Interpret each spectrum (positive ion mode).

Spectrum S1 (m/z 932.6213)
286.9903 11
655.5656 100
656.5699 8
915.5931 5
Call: [M+NH4]+ of PI 40:4, C49H87O13P (rule-based lipid annotation). RT = 7.1 min CE 21.
Peak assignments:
- 915.5931: C49H88O13P+ loss of NH3
- 655.5656: C43H75O4+
- 286.9903: C9H5NO10+•

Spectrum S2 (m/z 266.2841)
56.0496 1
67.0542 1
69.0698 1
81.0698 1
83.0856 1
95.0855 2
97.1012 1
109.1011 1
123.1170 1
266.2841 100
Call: Ion formula C18H36N+; adduct and structure open. RT = 7.1 min CE 21.
Peak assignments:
- 266.2841: C18H36N+ precursor
- 123.1170: C9H15+
- 109.1011: C8H13+
- 97.1012: C7H13+
- 95.0855: C7H11+
- 83.0856: C6H11+
- 81.0698: C6H9+
- 69.0698: C5H9+
- 67.0542: C5H7+
- 56.0496: C3H6N+

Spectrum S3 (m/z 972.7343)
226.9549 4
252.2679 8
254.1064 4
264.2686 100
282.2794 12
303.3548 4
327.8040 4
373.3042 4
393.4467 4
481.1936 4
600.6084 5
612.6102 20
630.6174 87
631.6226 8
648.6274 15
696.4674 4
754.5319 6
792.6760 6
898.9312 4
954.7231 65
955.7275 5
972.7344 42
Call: Ion C54H102NO13+, likely [M+H]+ of C54H101NO13; structure open. Likely class: Sphingolipids. RT = 7.2 min CE 21.
Peak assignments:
- 972.7344: C54H102NO13+ precursor
- 954.7231: C54H100NO12+ loss of H2O
- 754.5319: C38H76NO13+
- 648.6274: C42H82NO3+
- 630.6174: C42H80NO2+
- 600.6084: C41H78NO+
- 282.2794: C18H36NO+
- 264.2686: C18H34N+
- 252.2679: C17H34N+

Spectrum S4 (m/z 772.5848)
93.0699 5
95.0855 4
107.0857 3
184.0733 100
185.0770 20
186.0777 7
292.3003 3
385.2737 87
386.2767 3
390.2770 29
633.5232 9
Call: Ion formula C43H83NO8P+; adduct and structure open. Likely class: Glycerophospholipids. RT = 7.5 min CE 21.
Peak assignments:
- 633.5232: C36H74O6P+
- 390.2770: C20H41NO4P+
- 385.2737: C25H37O3+
- 184.0733: C5H15NO4P+
- 95.0855: C7H11+
- 93.0699: C7H9+

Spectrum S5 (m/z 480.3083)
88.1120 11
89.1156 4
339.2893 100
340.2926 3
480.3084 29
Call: Lipid: LPE 18:1 (C23H46NO7P, [M+H]+). RT = 7.7 min CE 21.
Peak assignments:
- 480.3084: C23H47NO7P+ precursor
- 339.2893: C21H39O3+
- 88.1120: C5H14N+

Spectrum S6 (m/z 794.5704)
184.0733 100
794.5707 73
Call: Ion C45H81NO8P+, likely [M+H]+ of C45H80NO8P; structure open. Likely class: Glycerophospholipids. RT = 7.1 min CE 21.
Peak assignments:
- 794.5707: C45H81NO8P+ precursor
- 184.0733: C5H15NO4P+

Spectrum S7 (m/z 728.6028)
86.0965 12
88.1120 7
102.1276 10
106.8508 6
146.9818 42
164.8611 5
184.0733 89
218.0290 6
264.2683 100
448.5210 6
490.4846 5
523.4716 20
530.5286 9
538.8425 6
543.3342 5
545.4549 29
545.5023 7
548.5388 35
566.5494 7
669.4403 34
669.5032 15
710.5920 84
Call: hexosylceramide; HexCer 18:1;O2/18:0; C42H81NO8; [M+H]+. RT = 7.3 min CE 21.
Peak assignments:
- 710.5920: C42H80NO7+ loss of H2O
- 566.5494: C36H72NO3+
- 548.5388: C36H70NO2+
- 530.5286: C36H68NO+
- 523.4716: C33H63O4+
- 264.2683: C18H34N+
- 218.0290: C7H8NO7+
- 102.1276: C6H16N+
- 88.1120: C5H14N+

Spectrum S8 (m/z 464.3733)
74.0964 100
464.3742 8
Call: Ion formula probably C28H50NO4+. RT = 7.3 min CE 21.
Peak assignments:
- 464.3742: C28H50NO4+ precursor
- 74.0964: C4H12N+

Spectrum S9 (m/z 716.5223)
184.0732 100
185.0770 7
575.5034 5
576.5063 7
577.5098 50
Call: Ion formula C39H75NO8P+; adduct and structure open. Likely class: Glycerophospholipids. RT = 7.1 min CE 21.
Peak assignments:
- 575.5034: C37H67O4+
- 184.0732: C5H15NO4P+

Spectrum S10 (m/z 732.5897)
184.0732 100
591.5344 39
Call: [M+H]+ of PC O-33:1, C41H82NO7P. RT = 7.7 min CE 21.
Peak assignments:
- 591.5344: C38H71O4+
- 184.0732: C5H15NO4P+

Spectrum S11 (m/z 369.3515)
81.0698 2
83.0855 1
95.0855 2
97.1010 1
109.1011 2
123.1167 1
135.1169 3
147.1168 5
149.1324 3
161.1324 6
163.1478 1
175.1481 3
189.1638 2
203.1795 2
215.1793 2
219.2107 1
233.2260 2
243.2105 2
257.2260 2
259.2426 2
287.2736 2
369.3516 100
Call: Ion formula C27H45+; adduct and structure open. Likely class: Steroids and steroid derivatives. May be an in-source fragment. RT = 7.1 min CE 21.
Peak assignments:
- 369.3516: C27H45+ precursor
- 287.2736: C21H35+ loss of C6H10
- 259.2426: C19H31+
- 257.2260: C19H29+
- 243.2105: C18H27+
- 233.2260: C17H29+
- 219.2107: C16H27+
- 215.1793: C16H23+
- 203.1795: C15H23+
- 189.1638: C14H21+
- 175.1481: C13H19+
- 163.1478: C12H19+
- 161.1324: C12H17+
- 149.1324: C11H17+
- 147.1168: C11H15+
- 135.1169: C10H15+
- 123.1167: C9H15+
- 109.1011: C8H13+
- 97.1010: C7H13+
- 95.0855: C7H11+
- 83.0855: C6H11+
- 81.0698: C6H9+

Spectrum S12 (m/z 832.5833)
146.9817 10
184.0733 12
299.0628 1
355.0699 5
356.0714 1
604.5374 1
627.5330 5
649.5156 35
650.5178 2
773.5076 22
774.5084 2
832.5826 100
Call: Ion C46H84NNaO8P+, likely [M+Na]+ of C46H84NO8P; structure open. Likely class: Glycerophospholipids. RT = 7.6 min CE 21.
Peak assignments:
- 832.5826: C46H84NNaO8P+ precursor
- 773.5076: C43H75NaO8P+ loss of C3H9N
- 146.9817: C2H5NaO4P+

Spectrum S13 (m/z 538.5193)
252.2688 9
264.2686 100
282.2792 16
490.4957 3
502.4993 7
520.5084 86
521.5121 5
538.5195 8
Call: Level 3: Cer 18:1;O2/16:0 | C34H67NO3 | [M+H]+. RT = 7.4 min CE 21.
Peak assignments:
- 538.5195: C34H68NO3+ precursor
- 520.5084: C34H66NO2+ loss of H2O
- 502.4993: C34H64NO+ loss of 2 H2O
- 282.2792: C18H36NO+
- 264.2686: C18H34N+
- 252.2688: C17H34N+

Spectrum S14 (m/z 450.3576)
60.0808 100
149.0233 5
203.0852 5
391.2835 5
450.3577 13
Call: Ion formula C27H48NO4+; adduct and structure open. RT = 7.3 min CE 21.
Peak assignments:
- 450.3577: C27H48NO4+ precursor
- 391.2835: C24H39O4+ loss of C3H9N
- 149.0233: C8H5O3+
- 60.0808: C3H10N+

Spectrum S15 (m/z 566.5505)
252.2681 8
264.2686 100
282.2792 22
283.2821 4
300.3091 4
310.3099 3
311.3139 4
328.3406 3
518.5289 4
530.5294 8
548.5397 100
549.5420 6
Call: Head-group and chain ions give ceramide: Cer 18:1;O2/18:0, C36H71NO3, [M+H]+. RT = 7.9 min CE 21.
Peak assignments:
- 548.5397: C36H70NO2+ loss of H2O
- 530.5294: C36H68NO+ loss of 2 H2O
- 282.2792: C18H36NO+
- 264.2686: C18H34N+
- 252.2681: C17H34N+

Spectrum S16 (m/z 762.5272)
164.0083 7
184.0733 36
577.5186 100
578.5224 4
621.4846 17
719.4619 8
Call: Level 3: PS 34:1 | C40H76NO10P | [M+H]+. RT = 7.1 min CE 21.
Peak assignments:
- 621.4846: C34H70O7P+
- 577.5186: C37H69O4+

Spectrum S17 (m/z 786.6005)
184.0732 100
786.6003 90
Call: Ion formula C44H85NO8P+; adduct and structure open. Likely class: Glycerophospholipids. RT = 7.7 min CE 21.
Peak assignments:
- 786.6003: C44H85NO8P+ precursor
- 184.0732: C5H15NO4P+

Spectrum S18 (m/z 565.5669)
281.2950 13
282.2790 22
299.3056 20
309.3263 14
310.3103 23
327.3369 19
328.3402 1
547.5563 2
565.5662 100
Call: Ion formula C36H73N2O2+; adduct and structure open. RT = 7.5 min CE 21.
Peak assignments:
- 565.5662: C36H73N2O2+ precursor
- 547.5563: C36H71N2O+ loss of H2O
- 327.3369: C20H43N2O+
- 310.3103: C20H40NO+
- 309.3263: C20H41N2+
- 299.3056: C18H39N2O+
- 282.2790: C18H36NO+
- 281.2950: C18H37N2+

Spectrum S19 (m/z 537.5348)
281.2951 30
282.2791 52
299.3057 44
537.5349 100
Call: Ion formula C34H69N2O2+; adduct and structure open. RT = 7.7 min CE 21.
Peak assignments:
- 537.5349: C34H69N2O2+ precursor
- 299.3057: C18H39N2O+
- 282.2791: C18H36NO+
- 281.2951: C18H37N2+

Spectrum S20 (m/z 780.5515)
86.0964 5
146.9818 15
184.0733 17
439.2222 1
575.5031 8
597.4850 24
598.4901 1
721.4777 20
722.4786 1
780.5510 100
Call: Ion C42H80NNaO8P+, likely [M+Na]+ of C42H80NO8P; structure open. Likely class: Glycerophospholipids. RT = 7.1 min CE 21.
Peak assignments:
- 780.5510: C42H80NNaO8P+ precursor
- 721.4777: C39H71NaO8P+ loss of C3H9N
- 575.5031: C37H67O4+
- 146.9818: C2H5NaO4P+
- 86.0964: C5H12N+

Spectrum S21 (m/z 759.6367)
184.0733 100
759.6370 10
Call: [M+H]+ of SM 38:1;O2, C43H87N2O6P. RT = 7.8 min CE 21.
Peak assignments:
- 759.6370: C43H88N2O6P+ precursor
- 184.0733: C5H15NO4P+

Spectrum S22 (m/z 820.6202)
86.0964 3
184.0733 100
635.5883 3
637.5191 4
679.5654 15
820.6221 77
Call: [M+H]+ of PC O-40:6, C48H86NO7P (rule-based lipid annotation). RT = 7.8 min CE 21.
Peak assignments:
- 820.6221: C48H87NO7P+ precursor
- 637.5191: C42H69O4+
- 184.0733: C5H15NO4P+

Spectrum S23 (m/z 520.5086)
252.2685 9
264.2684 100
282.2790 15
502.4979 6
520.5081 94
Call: Ion formula C34H66NO2+; adduct and structure open. Likely class: Sphingolipids. RT = 7.4 min CE 21.
Peak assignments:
- 520.5081: C34H66NO2+ precursor
- 502.4979: C34H64NO+ loss of H2O
- 282.2790: C18H36NO+
- 264.2684: C18H34N+
- 252.2685: C17H34N+

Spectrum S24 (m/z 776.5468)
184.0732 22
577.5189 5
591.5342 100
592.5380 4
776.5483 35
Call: Ion C41H79NO10P+, likely [M+H]+ of C41H78NO10P; structure open. Likely class: Glycerophospholipids. RT = 7.1 min CE 21.
Peak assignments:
- 776.5483: C41H79NO10P+ precursor
- 591.5342: C38H71O4+
- 577.5189: C37H69O4+
- 184.0732: C5H15NO4P+

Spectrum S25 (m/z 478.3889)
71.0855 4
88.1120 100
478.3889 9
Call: Ion formula probably C29H52NO4+. RT = 7.3 min CE 21.
Peak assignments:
- 478.3889: C29H52NO4+ precursor
- 88.1120: C5H14N+

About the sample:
Organism or sample type: Homo sapiens; human cytomegalovirus
Mass spectrometer: Thermo Orbitrap Exploris 240
Preparation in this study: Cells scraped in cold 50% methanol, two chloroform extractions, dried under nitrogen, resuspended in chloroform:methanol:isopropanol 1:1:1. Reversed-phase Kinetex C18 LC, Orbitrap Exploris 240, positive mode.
Sample: material: cultured primary fibroblast cells; treatment: HCMV infection with phosphonoacetic acid; dose: 100 ug/mL; strain: primary human foreskin fibroblasts (HFF); method: positive mode, reversed phase C18; time: 72 hours post infection
Dataset: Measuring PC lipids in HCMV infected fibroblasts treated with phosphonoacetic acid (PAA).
